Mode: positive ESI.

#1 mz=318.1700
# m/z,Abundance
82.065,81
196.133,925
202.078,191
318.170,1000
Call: Putatively cocaethylene (C18H23NO4, [M+H]+): C(=O)(OC1CC2CCC(C1C(=O)OCC)N2C)c1ccccc1. Observed at 316 s.
Annotated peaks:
82.065 C5H8N+
196.133 C11H18NO2+ (piece *C1CC2CCC(C1C(=O)OCC)N2C)
318.170 precursor

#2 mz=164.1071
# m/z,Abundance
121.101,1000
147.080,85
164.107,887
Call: The ion is C10H14NO+. Class: Benzene and substituted derivatives. Estimated probability 1.00. Observed at 316 s.
Annotated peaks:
121.101 C9H13+ (loss of HNCO)
147.080 C10H11O+ (loss of NH3)
164.107 precursor

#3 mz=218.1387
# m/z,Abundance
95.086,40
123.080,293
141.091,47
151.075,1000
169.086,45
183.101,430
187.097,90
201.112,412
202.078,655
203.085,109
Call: Ion C10H20NO4+, likely [M+NH4]+ of C10H16O4; structure open. Estimated probability 0.95. Observed at 321 s.
Annotated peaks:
95.086 C7H11+ (loss of C3H9NO4)
123.080 C8H11O+ (loss of C2H9NO3)
141.091 C8H13O2+ (loss of C2H7NO2)
151.075 C9H11O2+ (loss of CH9NO2)
169.086 C9H13O3+ (loss of CH7NO)
183.101 C10H15O3+ (loss of H2O + NH3)
187.097 C9H15O4+ (loss of CH5N)
201.112 C10H17O4+ (loss of NH3)
Structure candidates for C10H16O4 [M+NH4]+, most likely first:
methyl 5-(5-oxooxolan-2-yl)pentanoate, COC(=O)CCCCC1CCC(=O)O1 0.08
methyl 4-[(3R,5R)-5-methyl-2-oxooxolan-3-yl]butanoate, COC(=O)CCCC1CC(C)OC1=O 0.07
methyl 3-(2,2-dimethyl-5-oxooxolan-3-yl)propanoate, COC(=O)CCC1CC(=O)OC1(C)C 0.06
none of these 0.79

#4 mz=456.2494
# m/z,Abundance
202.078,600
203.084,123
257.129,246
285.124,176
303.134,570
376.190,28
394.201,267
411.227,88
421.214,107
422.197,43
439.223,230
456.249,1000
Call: The ion is C25H34N3O5+. Estimated probability 0.99. Observed at 324 s.
Annotated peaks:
257.129 C15H17N2O2+ (loss of C10H17NO3)
285.124 C16H17N2O3+ (loss of C9H17NO2)
303.134 C16H19N2O4+ (loss of C9H15NO)
376.190 C24H26NO3+ (loss of CH8N2O2)
394.201 C24H28NO4+ (loss of CH6N2O)
411.227 C24H31N2O4+ (loss of CH3NO)
439.223 C25H31N2O5+ (loss of NH3)
456.249 precursor

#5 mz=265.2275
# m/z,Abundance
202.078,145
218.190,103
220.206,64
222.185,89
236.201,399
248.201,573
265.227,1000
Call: The ion is C16H29N2O+. Estimated probability 0.94. Observed at 325 s.
Annotated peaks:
218.190 C15H24N+ (loss of CH5NO)
220.206 C15H26N+ (loss of CH3NO)
222.185 C14H24NO+ (loss of C2H5N)
236.201 C15H26NO+ (loss of CH3N)
248.201 C16H26NO+ (loss of NH3)
265.227 precursor

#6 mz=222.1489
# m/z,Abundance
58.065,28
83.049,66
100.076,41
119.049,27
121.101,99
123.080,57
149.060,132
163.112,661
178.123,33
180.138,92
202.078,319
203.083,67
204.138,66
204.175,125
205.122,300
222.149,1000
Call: The ion is C13H20NO2+. Estimated probability 0.99. Observed at 327 s.
Annotated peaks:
58.065 C3H8N+ (loss of C10H12O2)
83.049 C5H7O+ (loss of C8H13NO)
100.076 C5H10NO+ (loss of C8H10O)
119.049 C8H7O+ (loss of C5H13NO)
121.101 C9H13+ (loss of C4H7NO2)
123.080 C8H11O+ (loss of C5H9NO)
149.060 C9H9O2+ (loss of C4H11N)
163.112 C11H15O+ (loss of C2H5NO)
178.123 C11H16NO+ (loss of C2H4O)
180.138 C11H18NO+ (loss of C2H2O)
204.138 C13H18NO+ (loss of H2O)
205.122 C13H17O2+ (loss of NH3)
222.149 precursor

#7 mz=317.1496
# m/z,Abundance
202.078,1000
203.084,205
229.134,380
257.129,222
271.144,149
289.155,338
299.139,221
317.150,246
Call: Ion C17H21N2O4+, likely [M+H]+ of C17H20N2O4; structure open. Estimated probability 0.72. Observed at 333 s.
Annotated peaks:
229.134 C14H17N2O+ (loss of C3H4O3)
257.129 C15H17N2O2+ (loss of C2H4O2)
271.144 C16H19N2O2+ (loss of CH2O2)
289.155 C16H21N2O3+ (loss of CO)
299.139 C17H19N2O3+ (loss of H2O)
317.150 precursor

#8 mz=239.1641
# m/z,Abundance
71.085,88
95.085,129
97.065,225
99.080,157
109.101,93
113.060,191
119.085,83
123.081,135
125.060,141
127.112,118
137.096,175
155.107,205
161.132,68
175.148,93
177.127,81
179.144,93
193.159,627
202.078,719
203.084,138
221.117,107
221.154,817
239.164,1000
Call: The ion is C14H23O3+. Estimated probability 1.00. Observed at 335 s.
Annotated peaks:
71.085 C5H11+ (loss of C9H12O3)
95.085 C7H11+ (loss of C7H12O3)
97.065 C6H9O+ (loss of C8H14O2)
99.080 C6H11O+ (loss of C8H12O2)
109.101 C8H13+ (loss of C6H10O3)
113.060 C6H9O2+ (loss of C8H14O)
119.085 C9H11+ (loss of C5H12O3)
123.081 C8H11O+ (loss of C6H12O2)
125.060 C7H9O2+ (loss of C7H14O)
127.112 C8H15O+ (loss of C6H8O2)
137.096 C9H13O+ (loss of C5H10O2)
155.107 C9H15O2+ (loss of C5H8O)
161.132 C12H17+ (loss of C2H6O3)
175.148 C13H19+ (loss of CH2O2 + H2O)
177.127 C12H17O+ (loss of C2H6O2)
179.144 C12H19O+ (loss of C2H4O2)
193.159 C13H21O+ (loss of CH2O2)
221.154 C14H21O2+ (loss of H2O)
239.164 precursor

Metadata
Listed for the study as a whole: Synechococcus, environmental samples
Instrument: Orbitrap Exploris 480
Study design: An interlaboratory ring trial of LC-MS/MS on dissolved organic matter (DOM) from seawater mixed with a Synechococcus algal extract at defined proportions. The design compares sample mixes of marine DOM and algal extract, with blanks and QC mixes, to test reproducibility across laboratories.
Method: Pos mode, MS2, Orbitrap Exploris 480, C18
Material: algal extract only
Title: DOM Interlab Ring Trial LCMS - Lab 26
